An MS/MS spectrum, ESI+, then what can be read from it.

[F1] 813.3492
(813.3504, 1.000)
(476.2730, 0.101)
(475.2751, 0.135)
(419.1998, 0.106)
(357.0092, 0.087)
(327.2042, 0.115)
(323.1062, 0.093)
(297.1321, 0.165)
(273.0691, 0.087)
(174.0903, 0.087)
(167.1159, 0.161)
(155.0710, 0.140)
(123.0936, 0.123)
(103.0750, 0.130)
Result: No annotation. Observed at 6.5 min.

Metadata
MS platform: maXis
Study design: Background analysis of catchall buccal swabs, run without human sample material, to characterise chemical background from the swab itself. Swab extracts and zero-volume injections were analysed by positive-mode LC-MS/MS.
Run type: blank
Method: C18 reversed phase, positive mode, LC-MS/MS, maXis Impact
Study: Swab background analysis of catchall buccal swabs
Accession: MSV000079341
